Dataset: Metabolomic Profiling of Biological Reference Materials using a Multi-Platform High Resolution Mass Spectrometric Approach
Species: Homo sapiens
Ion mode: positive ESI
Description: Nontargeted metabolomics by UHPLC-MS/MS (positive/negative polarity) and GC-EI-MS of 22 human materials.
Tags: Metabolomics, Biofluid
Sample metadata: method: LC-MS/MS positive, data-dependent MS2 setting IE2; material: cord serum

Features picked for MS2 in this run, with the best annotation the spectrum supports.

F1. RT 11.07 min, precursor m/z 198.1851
69.0703 : 0.9 <C5H9+ (C7H15NO lost)> / 86.0964 : 10.0 <C5H12N+ (C7H12O lost)> / 95.0855 : 2.8 <C7H11+ (C5H13NO lost)> / 114.1276 : 1.2 <C7H16N+ (C5H8O lost)> / 118.0405 : 1.0 / 124.1118 : 1.9 <C8H14N+ (C4H10O lost)> / 142.1227 : 15.0 <C8H16NO+ (C4H8 lost)> / 152.0704 : 5.8 / 152.1069 : 5.9 / 156.1383 : 3.6 <C9H18NO+ (C3H6 lost)> / 170.0368 : 1.6 / 170.1891 : 1.5 <C11H24N+ (CO lost)> / 175.0276 : 2.8 / 180.0650 : 1.1 / 180.1740 : 2.2 <C12H22N+ (H2O lost)> / 193.0392 : 1.6 / 198.1851 : 100.0 <precursor>
-> The ion is C12H24NO+. Confidence 0.99.

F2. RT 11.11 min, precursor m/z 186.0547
85.0283 : 8.7 / 86.0963 : 13.6 / 114.0549 : 7.5 / 126.0546 : 9.6 / 130.0652 : 8.1 <C9H8N+ (C2O2 lost)> / 158.0599 : 100.0 <C10H8NO+ (CO lost)> / 186.0576 : 35.0
-> The ion is C11H8NO2+. Confidence 1.00.
Chance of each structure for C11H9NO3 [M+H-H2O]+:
  Indole-3-pyrubate, O=C(O)C(=O)Cc1c[nH]c2ccccc12, p=0.22
  not listed, p=0.78

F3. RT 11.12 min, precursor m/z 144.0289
54.0341 : 7.1 <C3H4N+ (C2H2O4 lost)> / 55.0545 : 4.9 / 70.0652 : 6.3 / 84.0446 : 6.4 / 84.9597 : 29.0 / 85.0286 : 12.0 <C4H5O2+ (CHNO2 lost)> / 88.0391 : 5.5 <C3H6NO2+ (C2O2 lost)> / 98.0236 : 100.0 <C4H4NO2+ (CH2O2 lost)> / 98.0599 : 29.9 / 98.0965 : 17.7 / 98.1037 : 4.3 / 102.9703 : 4.3 / 116.0492 : 7.1 / 120.0238 : 4.7 / 120.9646 : 12.4 / 126.0549 : 11.3 / 144.0318 : 14.0
-> C5H6NO4+; most likely C5H5NO4 as [M+H]+. No structure assigned. Confidence 0.91.

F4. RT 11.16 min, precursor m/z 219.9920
89.9484 : 2.1 / 142.0058 : 3.7 <C6H5ClNO+ (C2H3ClO lost)> / 143.0131 : 19.7 <C6H6ClNO+•> / 146.0595 : 3.4 / 177.9819 : 45.6 <C6H6Cl2NO+ (C2H2O lost)> / 179.1438 : 2.3 / 219.9923 : 100.0 <precursor>
-> C8H8Cl2NO2+; most likely C8H7Cl2NO2 as [M+H]+. No structure assigned. Confidence 1.00.
Chance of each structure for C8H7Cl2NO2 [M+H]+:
  N-(3,5-dichloro-4-hydroxyphenyl)acetamide, CC(=O)Nc1cc(Cl)c(O)c(Cl)c1, p=0.46
  N-(2,5-dichloro-4-hydroxyphenyl)acetamide, CC(=O)Nc1cc(Cl)c(O)cc1Cl, p=0.03
  not listed, p=0.51

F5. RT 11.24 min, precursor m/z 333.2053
67.0545 : 18.1 <C5H7+> / 71.0854 : 28.0 <C5H11+> / 79.0546 : 16.9 <C6H7+> / 81.0696 : 16.1 <C6H9+> / 92.0800 : 29.3 / 105.0703 : 23.8 <C8H9+> / 109.1002 : 14.8 <C8H13+> / 115.0387 : 18.0 <C5H7O3+> / 133.0642 : 14.0 <C9H9O+> / 133.1020 : 17.7 <C10H13+> / 137.0594 : 14.0 <C8H9O2+ (C12H20O2 lost)> / 151.1117 : 17.9 <C10H15O+ (C10H14O3 lost)> / 151.8895 : 16.4 / 165.1286 : 20.6 / 201.0913 : 20.0 <C13H13O2+ (C7H16O2 lost)> / 203.1427 : 61.9 <C14H19O+ (C6H10O3 lost)> / 269.1897 : 18.9 <C19H25O+ (CH2O2 + H2O lost)> / 297.1860 : 34.9 / 297.2212 : 28.0 / 315.1951 : 84.8 <C20H27O3+ (H2O lost)> / 333.2054 : 100.0 <precursor>
-> The ion is C20H29O4+. Confidence 1.00.

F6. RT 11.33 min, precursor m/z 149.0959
55.0181 : 3.7 <C3H3O+ (C7H10 lost)> / 55.0545 : 2.4 <C4H7+ (C6H6O lost)> / 55.9590 : 1.3 / 58.9953 : 1.7 / 65.0387 : 3.3 <C5H5+ (C5H8O lost)> / 67.0542 : 9.1 <C5H7+ (C5H6O lost)> / 72.0555 : 1.7 / 79.0542 : 20.7 <C6H7+ (C4H6O lost)> / 81.0333 : 5.8 <C5H5O+ (C5H8 lost)> / 81.0698 : 3.5 <C6H9+ (C4H4O lost)> / 91.0542 : 7.5 <C7H7+ (C3H6O lost)> / 93.0698 : 24.8 <C7H9+ (C3H4O lost)> / 103.0543 : 1.9 <C8H7+ (C2H6O lost)> / 105.0697 : 13.5 <C8H9+ (C2H4O lost)> / 107.0487 : 2.9 <C7H7O+ (C3H6 lost)> / 107.0853 : 11.3 <C8H11+ (C2H2O lost)> / 107.9503 : 2.0 / 119.0851 : 1.7 <C9H11+ (CH2O lost)> / 121.0283 : 14.1 / 121.0647 : 2.5 <C8H9O+ (C2H4 lost)> / 121.1009 : 22.9 <C9H13+ (CO lost)> / 131.0489 : 2.1 / 131.0854 : 20.1 <C10H11+ (H2O lost)> / 149.0960 : 100.0 <precursor>
-> The ion is C10H13O+. Confidence 1.00.

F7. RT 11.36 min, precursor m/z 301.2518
67.0700 : 6.1 / 69.0198 : 5.3 / 81.0697 : 10.2 <C6H9+> / 88.1016 : 6.6 / 93.0698 : 10.4 <C7H9+> / 95.0855 : 9.6 <C7H11+> / 97.0643 : 9.6 <C6H9O+> / 109.1006 : 7.0 <C8H13+ (C13H20O lost)> / 121.1013 : 9.1 <C9H13+ (C12H20O lost)> / 133.1015 : 8.7 <C10H13+ (C11H20O lost)> / 135.1173 : 14.9 <C10H15+ (C11H18O lost)> / 147.1162 : 6.2 <C11H15+ (C10H18O lost)> / 149.1322 : 20.5 <C11H17+ (C10H16O lost)> / 159.1164 : 10.5 <C12H15+ (C9H18O lost)> / 161.1330 : 10.8 <C12H17+ (C9H16O lost)> / 175.1483 : 20.1 <C13H19+ (C8H14O lost)> / 187.1490 : 9.8 / 201.1630 : 11.7 <C15H21+ (C6H12O lost)> / 241.0967 : 7.5 / 283.2415 : 100.0 <C21H31+ (H2O lost)> / 301.2517 : 88.6 <precursor>
-> The ion is C21H33O+. Likely class: Steroids and steroid derivatives. Confidence 1.00.

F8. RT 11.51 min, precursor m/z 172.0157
89.0709 : 4.6 / 109.0522 : 10.5 <C6H7NO+•> / 125.9609 : 4.6 / 126.9943 : 4.2 <C6H4ClO+ (CH3NO lost)> / 130.9664 : 7.4 / 144.0209 : 100.0 <C6H7ClNO+ (CO lost)> / 148.9774 : 27.9 / 172.0163 : 10.5 <precursor>
-> C7H7ClNO2+; most likely C7H6ClNO2 as [M+H]+. No structure assigned. Likely class: Benzene and substituted derivatives. Confidence 0.95.
Chance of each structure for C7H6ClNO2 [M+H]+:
  (2-amino-4-chlorophenyl) formate, Nc1cc(Cl)ccc1OC=O, p=0.07
  N-(5-chloro-2-hydroxyphenyl)formamide, O=CNc1cc(Cl)ccc1O (in silico), p=0.03
  not listed, p=0.90
